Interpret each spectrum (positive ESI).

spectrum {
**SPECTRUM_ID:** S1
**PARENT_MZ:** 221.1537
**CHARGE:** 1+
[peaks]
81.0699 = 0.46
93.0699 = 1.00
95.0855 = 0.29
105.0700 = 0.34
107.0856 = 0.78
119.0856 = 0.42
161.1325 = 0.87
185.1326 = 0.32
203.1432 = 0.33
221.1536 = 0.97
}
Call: The ion is C14H21O2+. (p = 1.00). Retention time: 404 s.
Fragment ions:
81.0699: C6H9+
93.0699: C7H9+
95.0855: C7H11+
105.0700: C8H9+
107.0856: C8H11+
119.0856: C9H11+
161.1325: C12H17+
185.1326: C14H17+
203.1432: C14H19O+
221.1536: C14H21O2+ precursor

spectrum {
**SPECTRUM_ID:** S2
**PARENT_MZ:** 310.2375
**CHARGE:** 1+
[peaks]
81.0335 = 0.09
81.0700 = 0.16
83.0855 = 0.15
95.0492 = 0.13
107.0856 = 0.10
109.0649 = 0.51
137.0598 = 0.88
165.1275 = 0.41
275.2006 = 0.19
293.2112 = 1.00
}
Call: The ion is C18H32NO3+. (p = 0.99). Retention time: 404 s.
Fragment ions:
81.0335: C5H5O+
81.0700: C6H9+
83.0855: C6H11+
95.0492: C6H7O+
107.0856: C8H11+
109.0649: C7H9O+
137.0598: C8H9O2+
165.1275: C11H17O+
275.2006: C18H27O2+
293.2112: C18H29O3+

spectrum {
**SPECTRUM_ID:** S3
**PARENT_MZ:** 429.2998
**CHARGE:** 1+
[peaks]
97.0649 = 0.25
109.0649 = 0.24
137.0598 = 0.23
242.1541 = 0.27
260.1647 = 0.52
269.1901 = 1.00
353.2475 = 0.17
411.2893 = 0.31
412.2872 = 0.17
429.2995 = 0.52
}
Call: Likely formula C27H40O4 ([M+H]+, ion C27H41O4+). Class: Steroids and steroid derivatives. (p = 0.93). Retention time: 404 s.
Fragment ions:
97.0649: C6H9O+
109.0649: C7H9O+
137.0598: C8H9O2+
269.1901: C19H25O+
353.2475: C24H33O2+
411.2893: C27H39O3+
429.2995: C27H41O4+ precursor
Ranked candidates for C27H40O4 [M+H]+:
CC1C2C(CC3C4CCC5=CC(=O)CCC5(C)C4CCC32C)OC12CCC(C)(CO)O2 (in silico) (6%)
CC1C2C(CC3C4CC=C5CC(=O)CCC5(C)C4CCC32C)OC12CCC(C)(O)CO2 (4%)
CC(CCC1OC2CC3C4CCC5=CC(=O)CCC5(C)C4CCC3(C)C2C1C)C(=O)O (4%)
none of these (86%)

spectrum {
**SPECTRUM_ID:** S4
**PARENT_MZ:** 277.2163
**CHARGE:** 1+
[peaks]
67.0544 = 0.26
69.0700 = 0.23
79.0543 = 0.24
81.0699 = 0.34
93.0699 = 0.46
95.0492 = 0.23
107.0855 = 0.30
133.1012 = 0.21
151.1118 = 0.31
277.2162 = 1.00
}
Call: The ion is C18H29O2+. (p = 1.00). Retention time: 409 s.
Fragment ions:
67.0544: C5H7+
69.0700: C5H9+
79.0543: C6H7+
81.0699: C6H9+
93.0699: C7H9+
95.0492: C6H7O+
107.0855: C8H11+
151.1118: C10H15O+
277.2162: C18H29O2+ precursor

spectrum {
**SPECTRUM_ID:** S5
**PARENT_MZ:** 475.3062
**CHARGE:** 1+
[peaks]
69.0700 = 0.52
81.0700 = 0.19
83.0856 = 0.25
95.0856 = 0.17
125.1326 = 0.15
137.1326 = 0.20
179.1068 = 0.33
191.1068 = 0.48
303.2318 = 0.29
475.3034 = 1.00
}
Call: The ion is C28H43O6+. (p = 0.95). Retention time: 409 s.
Fragment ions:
69.0700: C5H9+
81.0700: C6H9+
83.0856: C6H11+
95.0856: C7H11+
125.1326: C9H17+
137.1326: C10H17+
179.1068: C11H15O2+
191.1068: C12H15O2+
303.2318: C20H31O2+
475.3034: C28H43O6+ precursor

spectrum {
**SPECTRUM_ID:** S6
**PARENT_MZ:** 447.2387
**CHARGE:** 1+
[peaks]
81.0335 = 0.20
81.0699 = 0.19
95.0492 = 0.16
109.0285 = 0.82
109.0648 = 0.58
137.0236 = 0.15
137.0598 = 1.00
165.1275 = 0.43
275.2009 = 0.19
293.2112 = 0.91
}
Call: The ion is C25H35O7+. (p = 0.98). Retention time: 411 s.
Fragment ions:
81.0335: C5H5O+
81.0699: C6H9+
95.0492: C6H7O+
109.0285: C6H5O2+
109.0648: C7H9O+
137.0236: C7H5O3+
137.0598: C8H9O2+
165.1275: C11H17O+
275.2009: C18H27O2+
293.2112: C18H29O3+

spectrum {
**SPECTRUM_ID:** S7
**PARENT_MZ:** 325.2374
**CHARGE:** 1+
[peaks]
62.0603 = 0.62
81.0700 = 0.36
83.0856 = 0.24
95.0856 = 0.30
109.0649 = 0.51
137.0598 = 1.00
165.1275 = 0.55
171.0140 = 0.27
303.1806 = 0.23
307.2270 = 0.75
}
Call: Likely formula C19H32O4 ([M+H]+, ion C19H33O4+). (p = 0.92). Retention time: 411 s.
Fragment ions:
81.0700: C6H9+
83.0856: C6H11+
95.0856: C7H11+
109.0649: C7H9O+
137.0598: C8H9O2+
165.1275: C11H17O+
307.2270: C19H31O3+

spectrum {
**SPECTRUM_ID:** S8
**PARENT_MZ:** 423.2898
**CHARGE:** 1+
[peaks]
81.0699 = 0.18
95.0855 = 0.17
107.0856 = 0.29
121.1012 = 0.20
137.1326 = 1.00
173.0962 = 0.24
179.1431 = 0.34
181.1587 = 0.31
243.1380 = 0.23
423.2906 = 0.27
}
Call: Ion formula probably C28H39O3+. (p = 0.81). Retention time: 412 s.
Fragment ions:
81.0699: C6H9+
95.0855: C7H11+
107.0856: C8H11+
137.1326: C10H17+
173.0962: C12H13O+
179.1431: C12H19O+
181.1587: C12H21O+
243.1380: C16H19O2+
423.2906: C28H39O3+ precursor

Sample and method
Source: Alternaria
Acquired on: Q Exactive
Sample: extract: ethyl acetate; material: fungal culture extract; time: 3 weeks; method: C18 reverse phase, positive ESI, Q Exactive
Project: Chemical and Genetic Fungal Diversity
